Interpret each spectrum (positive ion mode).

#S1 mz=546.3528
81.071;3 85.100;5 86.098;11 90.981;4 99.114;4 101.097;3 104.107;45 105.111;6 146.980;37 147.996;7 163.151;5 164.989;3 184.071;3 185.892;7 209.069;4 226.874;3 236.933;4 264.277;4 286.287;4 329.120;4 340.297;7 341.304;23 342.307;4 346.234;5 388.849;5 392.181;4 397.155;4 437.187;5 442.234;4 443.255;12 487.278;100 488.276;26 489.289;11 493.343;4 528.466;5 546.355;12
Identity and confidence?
Tentative: LPC 18:0 (C26H54NO7P, [M+Na]+). (lysophosphatidylcholine). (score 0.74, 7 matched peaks). RT 397 s.
Assigned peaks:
  m/z 104.107 C5H14NO+
  m/z 341.304 C21H41O3+
  m/z 487.278 C23H45NaO7P+
  m/z 546.355 precursor

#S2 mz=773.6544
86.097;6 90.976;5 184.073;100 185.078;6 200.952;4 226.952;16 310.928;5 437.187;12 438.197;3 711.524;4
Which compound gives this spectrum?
sphingomyelin; SM 39:1;O2; C44H89N2O6P; [M+H]+. RT 385 s.
Assigned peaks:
  m/z 86.097 C5H12N+
  m/z 184.073 C5H15NO4P+

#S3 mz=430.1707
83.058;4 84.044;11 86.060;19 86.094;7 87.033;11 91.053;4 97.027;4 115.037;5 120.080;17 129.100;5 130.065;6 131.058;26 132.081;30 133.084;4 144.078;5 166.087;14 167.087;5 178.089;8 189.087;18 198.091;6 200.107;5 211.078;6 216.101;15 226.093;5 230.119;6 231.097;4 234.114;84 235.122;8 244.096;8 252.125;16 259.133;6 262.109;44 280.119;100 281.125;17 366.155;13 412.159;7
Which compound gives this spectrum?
C19H28NO10+; most likely C19H27NO10 as [M+H]+. No structure assigned. (p = 0.90). RT 82 s.
Assigned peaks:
  m/z 84.044 C4H6NO+
  m/z 86.060 C4H8NO+
  m/z 120.080 C8H10N+
  m/z 130.065 C9H8N+
  m/z 132.081 C9H10N+
  m/z 166.087 C9H12NO2+
  m/z 198.091 C13H12NO+
  m/z 200.107 C13H14NO+
  m/z 216.101 C13H14NO2+
  m/z 226.093 C7H16NO7+
  m/z 259.133 C16H19O3+
  m/z 280.119 C14H18NO5+
  m/z 366.155 C18H24NO7+
  m/z 412.159 C19H26NO9+

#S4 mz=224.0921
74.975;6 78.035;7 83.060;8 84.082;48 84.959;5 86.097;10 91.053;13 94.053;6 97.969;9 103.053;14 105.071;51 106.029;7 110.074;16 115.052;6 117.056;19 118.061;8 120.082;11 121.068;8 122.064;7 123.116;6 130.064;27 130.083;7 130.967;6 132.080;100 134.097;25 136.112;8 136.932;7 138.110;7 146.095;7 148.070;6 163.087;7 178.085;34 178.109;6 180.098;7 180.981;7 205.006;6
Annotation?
Ion formula C11H14NO4+; adduct and structure open. (p = 0.92). RT 75 s.
Assigned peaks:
  m/z 84.082 C5H10N+
  m/z 103.053 C8H7+
  m/z 106.029 C6H4NO+
  m/z 130.064 C9H8N+
  m/z 132.080 C9H10N+
  m/z 134.097 C9H12N+
  m/z 136.112 C9H14N+

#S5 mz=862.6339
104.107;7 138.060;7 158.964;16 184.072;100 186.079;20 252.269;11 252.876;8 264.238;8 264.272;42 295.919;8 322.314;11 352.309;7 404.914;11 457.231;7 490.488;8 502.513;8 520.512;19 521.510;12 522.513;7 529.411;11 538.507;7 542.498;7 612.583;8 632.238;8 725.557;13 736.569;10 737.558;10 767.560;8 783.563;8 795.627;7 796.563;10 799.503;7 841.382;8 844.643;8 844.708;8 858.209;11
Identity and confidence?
Level 3: PC 42:6 | C50H88NO8P | [M+H]+. RT 408 s.
Assigned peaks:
  m/z 104.107 C5H14NO+
  m/z 184.072 C5H15NO4P+
  m/z 252.269 C17H34N+
  m/z 521.510 C38H65+
  m/z 767.560 C44H80O8P+
  m/z 795.627 C47H88O7P+
  m/z 796.563 C48H79NO6P+

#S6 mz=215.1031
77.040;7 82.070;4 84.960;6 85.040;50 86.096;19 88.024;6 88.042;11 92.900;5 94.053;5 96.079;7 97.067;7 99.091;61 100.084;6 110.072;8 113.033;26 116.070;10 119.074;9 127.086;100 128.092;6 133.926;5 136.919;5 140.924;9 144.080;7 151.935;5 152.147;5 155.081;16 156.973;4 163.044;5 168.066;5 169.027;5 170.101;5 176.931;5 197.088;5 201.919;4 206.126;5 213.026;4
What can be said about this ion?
Ion formula C9H15N2O4+; adduct and structure open. Likely class: Carboxylic acids and derivatives. (p = 0.92). RT 84 s.
Assigned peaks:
  m/z 85.040 C3H5N2O+
  m/z 86.096 C5H12N+
  m/z 116.070 C5H10NO2+
  m/z 127.086 C6H11N2O+
  m/z 155.081 C7H11N2O2+
  m/z 168.066 C8H10NO3+

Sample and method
Species: Cutibacterium acnes
Mass spectrometer: maXis
Extract: methanol
Medium: fecal culture medium with bile salts
Strain: Propionibacterium acnes HL056PA1
Time: 72 h anaerobic incubation
Method: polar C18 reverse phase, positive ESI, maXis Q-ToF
Material: bacterial culture
Project: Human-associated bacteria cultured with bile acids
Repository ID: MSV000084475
